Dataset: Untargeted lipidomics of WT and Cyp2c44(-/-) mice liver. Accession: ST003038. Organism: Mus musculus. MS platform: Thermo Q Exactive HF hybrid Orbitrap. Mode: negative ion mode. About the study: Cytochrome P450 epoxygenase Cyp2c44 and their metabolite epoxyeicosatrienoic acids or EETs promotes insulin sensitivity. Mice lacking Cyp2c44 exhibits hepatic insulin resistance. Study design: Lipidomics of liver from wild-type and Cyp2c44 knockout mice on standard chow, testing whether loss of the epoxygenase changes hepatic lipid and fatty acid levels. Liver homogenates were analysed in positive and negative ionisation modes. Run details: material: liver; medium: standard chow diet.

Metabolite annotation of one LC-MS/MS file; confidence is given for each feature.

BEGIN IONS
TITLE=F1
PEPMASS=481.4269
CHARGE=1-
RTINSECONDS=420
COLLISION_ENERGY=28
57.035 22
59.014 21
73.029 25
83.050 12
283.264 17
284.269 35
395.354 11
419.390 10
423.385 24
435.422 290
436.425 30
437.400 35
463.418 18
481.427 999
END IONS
The ion is C30H57O4-. Estimated probability 0.99.
Peaks:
  57.035 C3H5O-
  59.014 C2H3O2-
  73.029 C3H5O2-
  83.050 C5H7O-
  283.264 C18H35O2-
  423.385 C27H51O3- loss of C3H6O
  435.422 C29H55O2- loss of CH2O2
  437.400 C28H53O3- loss of C2H4O
  463.418 C30H55O3- loss of H2O
  481.427 precursor

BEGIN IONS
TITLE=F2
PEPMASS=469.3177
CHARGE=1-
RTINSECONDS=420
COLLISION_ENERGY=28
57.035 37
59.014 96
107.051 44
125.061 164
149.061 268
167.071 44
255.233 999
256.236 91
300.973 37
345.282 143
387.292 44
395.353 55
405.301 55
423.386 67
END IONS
The ion is C26H45O7-. Estimated probability 0.99.
Peaks:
  59.014 C2H3O2-
  107.051 C7H7O-
  125.061 C7H9O2-
  149.061 C9H9O2-
  167.071 C9H11O3-
  255.233 C16H31O2-
  387.292 C25H39O3- loss of CH6O4
  405.301 C25H41O4- loss of CH2O2 + H2O

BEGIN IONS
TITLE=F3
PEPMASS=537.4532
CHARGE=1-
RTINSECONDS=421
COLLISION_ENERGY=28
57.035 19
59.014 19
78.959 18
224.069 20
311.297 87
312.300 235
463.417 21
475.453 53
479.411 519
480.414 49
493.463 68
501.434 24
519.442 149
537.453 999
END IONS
The ion is C33H61O5-. Estimated probability 0.99.
Peaks:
  311.297 C20H39O2-
  463.417 C30H55O3- loss of C3H6O2
  475.453 C32H59O2- loss of CH2O3
  479.411 C30H55O4- loss of C3H6O
  493.463 C32H61O3- loss of CO2
  501.434 C33H57O3- loss of 2 H2O
  519.442 C33H59O4- loss of H2O
  537.453 precursor

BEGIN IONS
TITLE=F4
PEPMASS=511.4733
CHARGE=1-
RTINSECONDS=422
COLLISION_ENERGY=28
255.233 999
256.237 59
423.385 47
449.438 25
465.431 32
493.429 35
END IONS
The ion is C32H63O4-. Estimated probability 0.99.
Peaks:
  255.233 C16H31O2-
  423.385 C27H51O3- loss of C5H12O

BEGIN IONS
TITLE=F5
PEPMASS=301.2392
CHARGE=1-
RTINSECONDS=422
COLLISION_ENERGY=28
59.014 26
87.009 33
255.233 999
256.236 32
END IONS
The ion is C17H33O4-. Estimated probability 1.00.
Peaks:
  255.233 C16H31O2- loss of CH2O2

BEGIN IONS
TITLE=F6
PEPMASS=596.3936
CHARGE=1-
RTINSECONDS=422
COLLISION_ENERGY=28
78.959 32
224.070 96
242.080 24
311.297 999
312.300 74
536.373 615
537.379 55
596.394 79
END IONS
lysophosphatidylcholine; LPC 20:0; C28H58NO7P; [M+HCOO]-.
Peaks:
  224.070 C7H15NO5P-
  311.297 C20H39O2-
  536.373 C27H55NO7P- loss of C2H4O2
  596.394 precursor

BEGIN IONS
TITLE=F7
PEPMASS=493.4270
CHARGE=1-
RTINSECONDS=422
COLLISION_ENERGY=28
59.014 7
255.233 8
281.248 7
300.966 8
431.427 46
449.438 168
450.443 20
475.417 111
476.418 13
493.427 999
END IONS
The ion is C31H57O4-. Class: Fatty Acyls. Estimated probability 1.00.
Peaks:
  59.014 C2H3O2-
  255.233 C16H31O2-
  431.427 C30H55O- loss of CH2O3
  449.438 C30H57O2- loss of CO2
  475.417 C31H55O3- loss of H2O
  493.427 precursor

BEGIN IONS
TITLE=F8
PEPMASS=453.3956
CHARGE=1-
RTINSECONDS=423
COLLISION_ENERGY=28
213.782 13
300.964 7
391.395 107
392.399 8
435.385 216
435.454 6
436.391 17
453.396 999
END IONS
The ion is C28H53O4-. Class: Fatty Acyls. Estimated probability 1.00.
Peaks:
  391.395 C27H51O- loss of CH2O3
  435.385 C28H51O3- loss of H2O
  453.396 precursor

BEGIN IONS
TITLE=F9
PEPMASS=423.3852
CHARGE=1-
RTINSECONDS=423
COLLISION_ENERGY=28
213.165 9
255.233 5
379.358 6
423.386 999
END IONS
The ion is C27H51O3-. Estimated probability 0.92.
Peaks:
  213.165 C16H21-
  255.233 C16H31O2-
  379.358 C25H47O2- loss of C2H4O
  423.386 precursor

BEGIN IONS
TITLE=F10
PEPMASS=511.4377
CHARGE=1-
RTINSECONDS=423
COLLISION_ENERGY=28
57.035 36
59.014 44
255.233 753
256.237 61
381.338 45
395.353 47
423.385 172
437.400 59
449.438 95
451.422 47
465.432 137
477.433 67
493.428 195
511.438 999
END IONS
The ion is C31H59O5-. Estimated probability 0.99.
Peaks:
  57.035 C3H5O-
  59.014 C2H3O2-
  255.233 C16H31O2-
  381.338 C24H45O3-
  395.353 C25H47O3-
  423.385 C27H51O3- loss of C4H8O2
  437.400 C28H53O3- loss of C3H6O2
  449.438 C30H57O2- loss of CH2O3
  465.432 C30H57O3- loss of CH2O2
  493.428 C31H57O4- loss of H2O
  511.438 precursor

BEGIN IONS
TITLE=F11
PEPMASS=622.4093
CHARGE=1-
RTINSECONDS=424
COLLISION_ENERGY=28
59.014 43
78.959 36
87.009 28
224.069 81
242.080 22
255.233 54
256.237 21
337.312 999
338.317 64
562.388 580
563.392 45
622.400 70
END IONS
Level 3: LPC 22:1 | C30H60NO7P | [M+HCOO]-.
Peaks:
  59.014 C2H3O2-
  224.069 C7H15NO5P-
  255.233 C16H31O2-
  337.312 C22H41O2-
  562.388 C29H57NO7P- loss of C2H4O2

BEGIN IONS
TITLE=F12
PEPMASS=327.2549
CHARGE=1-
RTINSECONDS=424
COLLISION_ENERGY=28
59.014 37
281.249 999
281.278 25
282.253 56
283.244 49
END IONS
The ion is C19H35O4-. Estimated probability 1.00.
Peaks:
  281.249 C18H33O2- loss of CH2O2

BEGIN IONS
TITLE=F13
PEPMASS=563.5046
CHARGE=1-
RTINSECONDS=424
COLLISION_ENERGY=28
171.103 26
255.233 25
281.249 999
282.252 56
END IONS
The ion is C36H67O4-. Estimated probability 0.95.
Peaks:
  281.249 C18H33O2-

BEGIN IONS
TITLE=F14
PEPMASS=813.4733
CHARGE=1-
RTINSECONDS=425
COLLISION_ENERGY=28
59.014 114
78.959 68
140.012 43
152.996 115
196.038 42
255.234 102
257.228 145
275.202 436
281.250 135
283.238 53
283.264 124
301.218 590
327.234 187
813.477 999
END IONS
Head-group and chain ions give phosphatidylglycerol (or its isomer BMP): PG 20:5_20:5, C46H71O10P, [M-H]-. Double-bond positions are not determined.
Peaks:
  59.014 C2H3O2-
  78.959 O3P-
  152.996 C3H6O5P-
  255.234 C16H31O2-
  257.228 C19H29-
  275.202 C18H27O2-
  281.250 C18H33O2-
  283.264 C18H35O2-
  301.218 C20H29O2-
  327.234 C22H31O2-
  813.477 precursor

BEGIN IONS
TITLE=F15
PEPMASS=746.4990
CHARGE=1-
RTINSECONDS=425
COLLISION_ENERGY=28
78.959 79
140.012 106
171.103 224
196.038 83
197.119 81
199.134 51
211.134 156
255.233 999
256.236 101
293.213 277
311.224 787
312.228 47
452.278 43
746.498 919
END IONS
Likely formula C39H74NO10P ([M-H]-, ion C39H73NO10P-). Estimated probability 0.97.
Peaks:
  78.959 O3P-
  140.012 C2H7NO4P-
  171.103 C9H15O3-
  196.038 C5H11NO5P-
  197.119 C11H17O3-
  199.134 C11H19O3-
  211.134 C12H19O3-
  255.233 C16H31O2-
  293.213 C18H29O3-
  311.224 C18H31O4-
  452.278 C21H43NO7P-
  746.498 precursor

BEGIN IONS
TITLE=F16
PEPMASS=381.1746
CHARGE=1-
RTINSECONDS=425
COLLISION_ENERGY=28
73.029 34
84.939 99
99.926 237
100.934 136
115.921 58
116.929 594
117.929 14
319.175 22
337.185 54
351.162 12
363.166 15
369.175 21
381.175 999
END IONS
Unknown.

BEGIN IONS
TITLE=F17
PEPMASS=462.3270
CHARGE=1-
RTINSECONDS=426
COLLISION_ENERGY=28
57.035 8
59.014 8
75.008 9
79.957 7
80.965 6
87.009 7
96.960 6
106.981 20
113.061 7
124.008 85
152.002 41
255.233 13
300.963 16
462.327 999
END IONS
Likely formula C24H49NO5S ([M-H]-, ion C24H48NO5S-). Class: Fatty Acyls. Estimated probability 0.96.
Peaks:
  57.035 C3H5O-
  59.014 C2H3O2-
  75.008 C2H3O3-
  80.965 HO3S-
  87.009 C3H3O3-
  96.960 HO4S-
  106.981 C2H3O3S-
  113.061 C6H9O2-
  124.008 C2H6NO3S-
  152.002 C3H6NO4S-
  255.233 C16H31O2-
  462.327 precursor
Chance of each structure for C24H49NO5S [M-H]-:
  CCCCCCCCCCCCCCCCCCCCC(O)C(=O)NCCS(=O)(=O)O (in silico) 17%
  none of these 83%

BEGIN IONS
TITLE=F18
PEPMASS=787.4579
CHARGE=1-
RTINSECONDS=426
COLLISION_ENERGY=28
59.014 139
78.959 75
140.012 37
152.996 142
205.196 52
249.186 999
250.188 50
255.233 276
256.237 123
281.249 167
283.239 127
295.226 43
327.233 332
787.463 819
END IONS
[M-H]- of PG 16:3_22:6, C44H69O10P (rule-based lipid annotation).
Peaks:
  59.014 C2H3O2-
  78.959 O3P-
  152.996 C3H6O5P-
  205.196 C15H25-
  249.186 C16H25O2-
  255.233 C16H31O2-
  281.249 C18H33O2-
  327.233 C22H31O2-
  787.463 precursor

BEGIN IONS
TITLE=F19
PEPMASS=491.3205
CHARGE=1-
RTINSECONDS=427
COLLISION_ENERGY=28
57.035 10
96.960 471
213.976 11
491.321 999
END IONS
Likely formula C29H48O4S ([M-H]-, ion C29H47O4S-). Estimated probability 0.93.
Peaks:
  96.960 HO4S-
  491.321 precursor
Chance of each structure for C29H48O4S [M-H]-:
  Hymenosulfate, CC(=CC(C)C1CCC2C3CC=C4CC(OS(=O)(=O)O)CCC4(C)C3CCC12C)C(C)C(C)C 10%
  none of these 90%

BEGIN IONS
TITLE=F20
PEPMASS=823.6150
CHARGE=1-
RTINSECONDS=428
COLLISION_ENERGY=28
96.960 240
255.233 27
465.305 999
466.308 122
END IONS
Not annotated.

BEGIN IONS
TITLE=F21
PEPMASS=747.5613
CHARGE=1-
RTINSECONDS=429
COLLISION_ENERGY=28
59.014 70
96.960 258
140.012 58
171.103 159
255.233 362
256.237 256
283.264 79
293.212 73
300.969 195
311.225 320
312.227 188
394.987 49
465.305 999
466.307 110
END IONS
No confident match or formula.

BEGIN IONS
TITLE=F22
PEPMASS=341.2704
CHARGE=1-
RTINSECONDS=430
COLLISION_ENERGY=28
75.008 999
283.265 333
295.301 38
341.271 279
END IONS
Likely formula C20H38O4 ([M-H]-, ion C20H37O4-). Estimated probability 0.99.
Peaks:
  75.008 C2H3O3-
  283.265 C18H35O2- loss of C2H2O2
  341.271 precursor
Chance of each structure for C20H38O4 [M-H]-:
  FAHFA 18:0/2:0, CCCCCCCCCCCCCCCCCC(=O)OCC(=O)O 9%
  (2-hydroxyacetyl) octadecanoate, CCCCCCCCCCCCCCCCCC(=O)OC(=O)CO 4%
  none of these 87%

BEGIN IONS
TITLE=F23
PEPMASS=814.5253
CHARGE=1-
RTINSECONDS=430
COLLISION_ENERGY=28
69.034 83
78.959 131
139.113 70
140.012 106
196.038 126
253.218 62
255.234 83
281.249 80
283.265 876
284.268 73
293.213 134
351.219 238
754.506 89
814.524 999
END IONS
The ion is C43H77NO11P-. Estimated probability 0.96.
Peaks:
  78.959 O3P-
  139.113 C9H15O-
  140.012 C2H7NO4P-
  196.038 C5H11NO5P-
  253.218 C16H29O2-
  255.234 C16H31O2-
  281.249 C18H33O2-
  283.265 C18H35O2-
  293.213 C18H29O3-
  351.219 C20H31O5-
  754.506 C41H73NO9P- loss of C2H4O2
  814.524 precursor

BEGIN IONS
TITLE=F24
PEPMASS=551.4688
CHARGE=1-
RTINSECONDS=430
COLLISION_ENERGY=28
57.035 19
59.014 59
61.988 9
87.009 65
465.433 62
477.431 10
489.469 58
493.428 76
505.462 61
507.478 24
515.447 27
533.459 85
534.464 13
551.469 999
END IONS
The ion is C34H63O5-. Estimated probability 0.99.
Peaks:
  57.035 C3H5O-
  59.014 C2H3O2-
  87.009 C3H3O3-
  465.433 C30H57O3- loss of C4H6O2
  477.431 C31H57O3- loss of C3H6O2
  489.469 C33H61O2- loss of CH2O3
  493.428 C31H57O4- loss of C3H6O
  505.462 C33H61O3- loss of CH2O2
  507.478 C33H63O3- loss of CO2
  515.447 C34H59O3- loss of 2 H2O
  533.459 C34H61O4- loss of H2O
  551.469 precursor

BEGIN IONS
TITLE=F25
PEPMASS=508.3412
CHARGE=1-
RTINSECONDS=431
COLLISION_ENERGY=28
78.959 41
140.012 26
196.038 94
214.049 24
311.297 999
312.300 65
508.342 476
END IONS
Fragments are those of a lysophosphatidylethanolamine. Mass fits LPE 20:0, C25H52NO7P, as [M-H]-.
Peaks:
  78.959 O3P-
  196.038 C5H11NO5P-
  311.297 C20H39O2-
  508.342 precursor

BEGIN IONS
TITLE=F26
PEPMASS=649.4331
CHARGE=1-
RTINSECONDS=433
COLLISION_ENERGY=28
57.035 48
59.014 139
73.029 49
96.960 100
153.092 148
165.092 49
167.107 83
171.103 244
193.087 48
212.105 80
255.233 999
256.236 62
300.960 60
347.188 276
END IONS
Best ion formula, uncertain: C37H61O9-. Estimated probability 0.81.
Peaks:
  57.035 C3H5O-
  59.014 C2H3O2-
  153.092 C9H13O2-
  165.092 C10H13O2-
  167.107 C10H15O2-
  171.103 C9H15O3-
  193.087 C11H13O3-
  255.233 C16H31O2-
  347.188 C20H27O5-

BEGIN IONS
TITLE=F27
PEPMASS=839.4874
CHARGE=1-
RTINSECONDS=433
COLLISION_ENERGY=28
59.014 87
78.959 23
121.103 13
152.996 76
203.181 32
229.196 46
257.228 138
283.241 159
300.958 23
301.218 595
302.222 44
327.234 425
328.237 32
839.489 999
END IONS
PG 20:5_22:6, C48H73O10P, [M-H]-; phosphatidylglycerol (or its isomer BMP) by its class-specific fragments.
Peaks:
  59.014 C2H3O2-
  152.996 C3H6O5P-
  203.181 C15H23-
  229.196 C17H25-
  257.228 C19H29-
  301.218 C20H29O2-
  327.234 C22H31O2-
  839.489 precursor

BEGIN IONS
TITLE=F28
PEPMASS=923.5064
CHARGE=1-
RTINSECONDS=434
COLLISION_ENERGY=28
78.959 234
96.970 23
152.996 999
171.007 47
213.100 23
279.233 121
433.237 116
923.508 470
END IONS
The ion is C45H81O15P2-. Class: Glycerophospholipids. Estimated probability 1.00.
Peaks:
  78.959 O3P-
  152.996 C3H6O5P-
  171.007 C3H8O6P-
  279.233 C18H31O2-
  433.237 C21H38O7P-
  923.508 precursor

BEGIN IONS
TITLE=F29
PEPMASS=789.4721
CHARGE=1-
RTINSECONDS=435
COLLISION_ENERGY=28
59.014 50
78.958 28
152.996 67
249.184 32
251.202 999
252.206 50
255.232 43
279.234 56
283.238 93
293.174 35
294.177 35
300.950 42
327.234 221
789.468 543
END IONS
Fragments are those of a phosphatidylglycerol (or its isomer BMP). Mass fits PG 16:2_22:6, C44H71O10P, as [M-H]-.
Peaks:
  59.014 C2H3O2-
  152.996 C3H6O5P-
  251.202 C16H27O2-
  279.234 C18H31O2-
  327.234 C22H31O2-
  789.468 precursor

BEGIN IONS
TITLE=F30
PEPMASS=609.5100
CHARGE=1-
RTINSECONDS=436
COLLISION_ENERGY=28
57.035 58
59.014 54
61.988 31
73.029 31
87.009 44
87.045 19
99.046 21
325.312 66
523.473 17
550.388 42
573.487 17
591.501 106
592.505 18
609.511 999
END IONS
The ion is C37H69O6-. Estimated probability 0.95.
Peaks:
  57.035 C3H5O-
  59.014 C2H3O2-
  73.029 C3H5O2-
  87.009 C3H3O3-
  87.045 C4H7O2-
  99.046 C5H7O2-
  325.312 C21H41O2-
  523.473 C33H63O4- loss of C4H6O2
  591.501 C37H67O5- loss of H2O
  609.511 precursor
